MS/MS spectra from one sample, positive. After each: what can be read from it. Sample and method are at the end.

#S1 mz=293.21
81.070 → 100 (C6H9+) / 107.086 → 75 (C8H11+) / 93.070 → 69 (C7H9+) / 135.080 → 65 (C9H11O+) / 95.086 → 64 (C7H11+) / 136.084 → 62
109.065 → 59 (C7H9O+) / 67.055 → 58 (C5H7+) / 79.055 → 57 (C6H7+) / 119.086 → 51 (C9H11+) / 275.201 → 51 (C18H27O2+ (H2O lost)) / 105.070 → 51 (C8H9+)
121.101 → 44 / 133.101 → 44 / 131.086 → 43 (C10H11+) / 57.034 → 42 (C3H5O+) / 149.096 → 40 (C10H13O+) / 91.054 → 39 (C7H7+)
Assignment: FA 18:3;O2, C18H30O4, [M+H-H2O]+ (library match). Only the carbons, unsaturation and extra oxygens of the chain are known. Eluted at 258 s.

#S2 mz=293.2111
107.086 → 100 (C8H11+) / 93.070 → 77 (C7H9+) / 81.070 → 64 (C6H9+) / 79.055 → 55 (C6H7+) / 133.101 → 51 / 95.086 → 50 (C7H11+)
67.055 → 46 (C5H7+) / 275.200 → 45 (C18H27O2+ (H2O lost)) / 121.101 → 44 / 135.117 → 43 / 119.085 → 40 (C9H11+) / 149.096 → 38 (C10H13O+)
109.101 → 38 (C8H13+) / 105.070 → 37 (C8H9+) / 147.117 → 33 / 91.055 → 33 (C7H7+) / 55.055 → 30 (C4H7+) / 131.085 → 28 (C10H11+)
Assignment: C18H32O5, seen as [M+H-2H2O]+: FA 18:2;O3. Eluted at 261 s.

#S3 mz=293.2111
107.086 → 100 (C8H11+) / 203.106 → 80 / 93.070 → 60 (C7H9+) / 81.070 → 59 (C6H9+) / 95.086 → 45 (C7H11+) / 121.101 → 43
67.055 → 40 (C5H7+) / 83.050 → 33 (C5H7O+) / 133.101 → 33 / 119.086 → 33 (C9H11+) / 79.055 → 32 (C6H7+) / 149.096 → 31 (C10H13O+)
95.049 → 31 (C6H7O+) / 275.200 → 30 (C18H27O2+ (H2O lost)) / 105.070 → 28 (C8H9+) / 145.101 → 27 / 147.117 → 26 / 55.055 → 25 (C4H7+)
Assignment: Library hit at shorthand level: FA 18:3;O2 | C18H30O4 | [M+H-H2O]+. Eluted at 265 s.

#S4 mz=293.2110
107.086 → 100 (C8H11+) / 81.070 → 58 (C6H9+) / 93.070 → 45 (C7H9+) / 133.101 → 44 / 275.200 → 43 (C18H27O2+ (H2O lost)) / 95.049 → 38 (C6H7O+)
105.070 → 38 (C8H9+) / 79.055 → 37 (C6H7+) / 67.055 → 34 (C5H7+) / 119.086 → 32 (C9H11+) / 109.101 → 31 (C8H13+) / 121.101 → 31
95.086 → 30 (C7H11+) / 151.111 → 28 (C10H15O+) / 149.096 → 28 (C10H13O+) / 91.054 → 26 (C7H7+) / 69.070 → 25 (C5H9+) / 147.116 → 25
Assignment: Lipid FA 18:3;O2 (C18H30O4, [M+H-H2O]+), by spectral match. Eluted at 268 s.

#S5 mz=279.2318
81.070 → 100 (C6H9+) / 95.086 → 100 (C7H11+) / 67.055 → 70 (C5H7+) / 109.101 → 52 (C8H13+) / 121.101 → 25 / 149.023 → 23
93.070 → 23 (C7H9+) / 107.086 → 21 (C8H11+) / 123.117 → 21 / 69.070 → 21 (C5H9+) / 135.117 → 17 / 83.086 → 14 (C6H11+)
119.085 → 12 (C9H11+) / 55.055 → 12 (C4H7+) / 79.055 → 12 (C6H7+) / 133.101 → 11 / 147.116 → 11 / 97.065 → 11 (C6H9O+)
Assignment: Lipid FA 18:2;O (C18H32O3, [M+H-H2O]+), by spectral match. Eluted at 271 s.

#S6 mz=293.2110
107.086 → 100 (C8H11+) / 93.070 → 71 (C7H9+) / 81.070 → 67 (C6H9+) / 95.086 → 66 (C7H11+) / 151.111 → 60 (C10H15O+) / 67.055 → 59 (C5H7+)
79.055 → 51 (C6H7+) / 119.086 → 51 (C9H11+) / 133.101 → 51 / 275.200 → 50 (C18H27O2+ (H2O lost)) / 105.070 → 44 (C8H9+) / 69.070 → 40 (C5H9+)
121.101 → 39 / 149.096 → 38 (C10H13O+) / 109.101 → 36 (C8H13+) / 145.101 → 35 / 55.055 → 34 (C4H7+) / 95.050 → 33 (C6H7O+)
Assignment: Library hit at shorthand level: FA 18:3;O2 | C18H30O4 | [M+H-H2O]+. Eluted at 272 s.

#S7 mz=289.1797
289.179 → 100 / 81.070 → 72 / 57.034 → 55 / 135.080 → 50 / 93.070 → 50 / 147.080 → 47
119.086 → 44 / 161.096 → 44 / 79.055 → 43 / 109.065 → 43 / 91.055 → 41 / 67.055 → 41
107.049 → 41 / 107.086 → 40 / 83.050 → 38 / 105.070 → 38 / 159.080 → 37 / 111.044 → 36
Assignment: Unknown. Eluted at 272 s.

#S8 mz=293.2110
93.070 → 100 (C7H9+) / 107.086 → 82 (C8H11+) / 121.101 → 72 / 79.055 → 63 (C6H7+) / 135.117 → 61 / 81.070 → 56 (C6H9+)
95.086 → 45 (C7H11+) / 67.055 → 36 (C5H7+) / 149.132 → 29 (C11H17+) / 151.112 → 28 (C10H15O+) / 133.101 → 27 / 109.101 → 26 (C8H13+)
95.049 → 25 (C6H7O+) / 119.086 → 25 (C9H11+) / 105.070 → 22 (C8H9+) / 69.070 → 20 (C5H9+) / 91.055 → 19 (C7H7+) / 55.055 → 19 (C4H7+)
Assignment: FA 18:3;O2, C18H30O4, [M+H-H2O]+ (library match). Eluted at 275 s.

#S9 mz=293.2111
93.070 → 100 (C7H9+) / 107.086 → 80 (C8H11+) / 81.070 → 67 (C6H9+) / 121.101 → 65 / 79.055 → 62 (C6H7+) / 95.086 → 52 (C7H11+)
67.055 → 50 (C5H7+) / 135.117 → 50 / 95.050 → 36 (C6H7O+) / 119.086 → 35 (C9H11+) / 105.070 → 33 (C8H9+) / 133.101 → 31
69.070 → 31 (C5H9+) / 109.101 → 27 (C8H13+) / 55.055 → 25 (C4H7+) / 91.055 → 23 (C7H7+) / 149.132 → 21 (C11H17+) / 149.096 → 21 (C10H13O+)
Assignment: Lipid FA 18:3;O2 (C18H30O4, [M+H-H2O]+), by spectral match. Eluted at 277 s.

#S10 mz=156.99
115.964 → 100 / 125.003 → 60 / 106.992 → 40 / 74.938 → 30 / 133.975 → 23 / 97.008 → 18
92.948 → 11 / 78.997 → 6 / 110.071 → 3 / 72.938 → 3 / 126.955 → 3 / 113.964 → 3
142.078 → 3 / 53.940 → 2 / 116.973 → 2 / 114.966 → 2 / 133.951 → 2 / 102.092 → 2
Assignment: Unassigned. Eluted at 277 s.

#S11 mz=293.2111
81.070 → 100 (C6H9+) / 93.070 → 81 (C7H9+) / 107.086 → 67 (C8H11+) / 121.101 → 61 / 79.055 → 60 (C6H7+) / 95.086 → 56 (C7H11+)
67.055 → 56 (C5H7+) / 119.086 → 45 (C9H11+) / 135.117 → 44 / 133.101 → 41 / 105.070 → 40 (C8H9+) / 69.070 → 36 (C5H9+)
109.065 → 36 (C7H9O+) / 109.101 → 33 (C8H13+) / 91.055 → 32 (C7H7+) / 147.117 → 30 / 55.055 → 29 (C4H7+) / 95.050 → 29 (C6H7O+)
Assignment: Lipid FA 18:3;O2 (C18H30O4, [M+H-H2O]+), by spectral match. Only the carbons, unsaturation and extra oxygens of the chain are known. Eluted at 281 s.

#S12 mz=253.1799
107.086 → 100 (C8H11+) / 93.070 → 84 (C7H9+) / 109.065 → 81 (C7H9O+) / 57.034 → 76 / 95.086 → 65 (C7H11+) / 121.101 → 64
81.070 → 62 (C6H9+) / 79.055 → 53 / 119.086 → 50 (C9H11+) / 69.071 → 50 (C5H9+) / 67.055 → 43 (C5H7+) / 105.070 → 42 (C8H9+)
133.101 → 41 / 111.080 → 40 (C7H11O+) / 85.065 → 39 (C5H9O+) / 83.086 → 35 (C6H11+) / 109.101 → 35 (C8H13+) / 91.055 → 34 (C7H7+)
Assignment: C15H24O3, [M+H]+: Walleminone or an isomer (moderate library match). C=C1CC(O)C(O)C(C)C(=O)CC2C1CC2(C)C Ambiguous: 7-methylidene-10-oxo-4-propan-2-ylundec-5-enoic acid (C=C(C=CC(CCC(=O)O)C(C)C)CCC(C)=O) fits too. Eluted at 282 s.

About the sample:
Source: Euphorbiaceae
Mass spectrometer: Q-Exactive Plus
Preparation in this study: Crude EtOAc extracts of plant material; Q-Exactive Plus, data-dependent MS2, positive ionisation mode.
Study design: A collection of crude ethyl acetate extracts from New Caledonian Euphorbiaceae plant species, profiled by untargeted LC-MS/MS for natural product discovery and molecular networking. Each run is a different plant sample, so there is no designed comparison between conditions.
Extract: ethyl acetate
Method: Q-Exactive Plus, ddMS2, positive mode
Setting: New Caledonia
Material: plant crude extract
Title: New Caledonian Euphorbiaceae part1
Keywords: euphorbiaceae, new-caledonia
Accession: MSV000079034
